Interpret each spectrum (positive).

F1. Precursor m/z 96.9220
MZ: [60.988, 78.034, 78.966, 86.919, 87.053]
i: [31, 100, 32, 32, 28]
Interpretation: Unknown. Eluted at 10.7 min.

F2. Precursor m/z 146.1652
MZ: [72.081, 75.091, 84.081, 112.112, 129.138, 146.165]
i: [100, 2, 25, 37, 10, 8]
annotation: ["C4H10N+ (*CCCCN)", "C3H11N2+ (loss of C4H9N)", null, null, "C7H17N2+ (loss of NH3)", "C7H20N3+ precursor"]
Interpretation: Putatively spermidine (C7H19N3, [M+H]+): NCCCCNCCCN. Compound class: Organonitrogen compounds. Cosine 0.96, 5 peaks. Eluted at 10.7 min.

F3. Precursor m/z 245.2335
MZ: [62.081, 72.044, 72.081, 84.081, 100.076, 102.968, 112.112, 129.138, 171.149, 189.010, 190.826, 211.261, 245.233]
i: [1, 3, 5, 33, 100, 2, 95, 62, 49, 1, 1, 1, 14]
annotation: [null, null, null, "C5H10N+", "C5H10NO+ (*CCCNC(C)=O)", null, "C7H14N+", "C7H17N2+ (*CCCCNCCCN)", "C9H19N2O+ (*CCCCNCCCNC(C)=O)", null, null, null, "C12H29N4O+ precursor"]
Interpretation: Putatively N1-acetylspermine (C12H28N4O, [M+H]+): CC(=O)NCCCNCCCCNCCCN. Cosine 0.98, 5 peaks. Eluted at 10.7 min.

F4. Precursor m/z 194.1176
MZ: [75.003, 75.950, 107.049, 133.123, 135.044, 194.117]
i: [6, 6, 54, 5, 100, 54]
annotation: [null, null, "C7H7O+ (loss of C4H9NO)", null, "C8H7O2+ (loss of C3H9N)", "C11H16NO2+ precursor"]
Interpretation: The ion is C11H16NO2+. Eluted at 10.8 min.

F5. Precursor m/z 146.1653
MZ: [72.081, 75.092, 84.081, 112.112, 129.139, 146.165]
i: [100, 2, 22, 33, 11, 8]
annotation: ["C4H10N+ (*CCCCN)", "C3H11N2+ (loss of C4H9N)", null, null, "C7H17N2+ (loss of NH3)", "C7H20N3+ precursor"]
Interpretation: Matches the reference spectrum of spermidine. Formula C7H19N3, ion [M+H]+, structure C(CCN)CNCCCN. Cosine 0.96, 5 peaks. Eluted at 10.8 min.

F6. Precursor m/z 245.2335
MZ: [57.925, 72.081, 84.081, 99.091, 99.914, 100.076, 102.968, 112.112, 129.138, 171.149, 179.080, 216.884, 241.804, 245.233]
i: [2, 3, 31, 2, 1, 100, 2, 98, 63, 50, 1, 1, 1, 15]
annotation: [null, null, "C5H10N+", null, null, "C5H10NO+ (*CCCNC(C)=O)", null, "C7H14N+", "C7H17N2+ (*CCCCNCCCN)", "C9H19N2O+ (*CCCCNCCCNC(C)=O)", null, null, null, "C12H29N4O+ precursor"]
Interpretation: C12H28N4O, seen as [M+H]+. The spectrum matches N1-acetylspermine, CC(=O)NCCCNCCCCNCCCN (MSI level 2). Class: Organic acids and derivatives / Carboxylic acids and derivatives. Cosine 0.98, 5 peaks. Eluted at 10.8 min.

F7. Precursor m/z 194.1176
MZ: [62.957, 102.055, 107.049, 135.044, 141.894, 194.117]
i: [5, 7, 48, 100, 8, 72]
annotation: [null, "C4H8NO2+ (loss of C7H8)", "C7H7O+ (loss of C4H9NO)", "C8H7O2+ (loss of C3H9N)", null, "C11H16NO2+ precursor"]
Interpretation: The ion is C11H16NO2+. Eluted at 10.9 min.

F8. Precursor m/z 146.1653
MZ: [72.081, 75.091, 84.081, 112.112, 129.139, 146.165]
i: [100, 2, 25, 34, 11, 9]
annotation: ["C4H10N+ (*CCCCN)", "C3H11N2+ (loss of C4H9N)", null, null, "C7H17N2+ (loss of NH3)", "C7H20N3+ precursor"]
Interpretation: Level 2: spermidine | C7H19N3 | [M+H]+ | NCCCCNCCCN. Belongs to Organic nitrogen compounds / Organonitrogen compounds. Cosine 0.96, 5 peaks. Eluted at 10.9 min.

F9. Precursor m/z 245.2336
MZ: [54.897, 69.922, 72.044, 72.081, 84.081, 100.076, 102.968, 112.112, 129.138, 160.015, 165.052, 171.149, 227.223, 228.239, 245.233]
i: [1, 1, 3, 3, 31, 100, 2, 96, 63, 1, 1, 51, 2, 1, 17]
annotation: [null, null, null, null, "C5H10N+", "C5H10NO+ (*CCCNC(C)=O)", null, "C7H14N+", "C7H17N2+ (*CCCCNCCCN)", null, null, "C9H19N2O+ (*CCCCNCCCNC(C)=O)", null, null, "C12H29N4O+ precursor"]
Interpretation: Putatively N1-acetylspermine (C12H28N4O, [M+H]+): CC(=O)NCCCNCCCCNCCCN. (Organic acids and derivatives / Carboxylic acids and derivatives). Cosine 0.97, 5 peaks. Eluted at 10.9 min.

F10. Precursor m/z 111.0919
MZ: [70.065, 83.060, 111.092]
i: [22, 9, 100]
annotation: ["C4H8N+ (loss of C2H3N)", "C4H7N2+ (loss of C2H4)", "C6H11N2+ precursor"]
Interpretation: The ion is C6H11N2+. Eluted at 10.9 min.

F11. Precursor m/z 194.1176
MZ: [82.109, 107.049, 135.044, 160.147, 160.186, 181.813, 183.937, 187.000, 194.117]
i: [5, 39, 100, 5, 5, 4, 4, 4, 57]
annotation: [null, "C7H7O+ (loss of C4H9NO)", "C8H7O2+ (loss of C3H9N)", null, null, null, null, null, "C11H16NO2+ precursor"]
Interpretation: The ion is C11H16NO2+. Eluted at 10.9 min.

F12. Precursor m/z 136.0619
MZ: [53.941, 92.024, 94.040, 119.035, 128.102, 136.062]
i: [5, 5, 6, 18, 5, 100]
annotation: [null, "C4H2N3+ (loss of CH4N2)", "C4H4N3+ (loss of CH2N2)", "C5H3N4+ (loss of NH3)", null, "C5H6N5+ precursor"]
Interpretation: The ion is C5H6N5+. Likely class: Imidazopyrimidines. Eluted at 10.9 min.

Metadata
Acquired on: Thermo Fusion
Material: metabolite standards
Run type: standard
Method: positive ion mode
Data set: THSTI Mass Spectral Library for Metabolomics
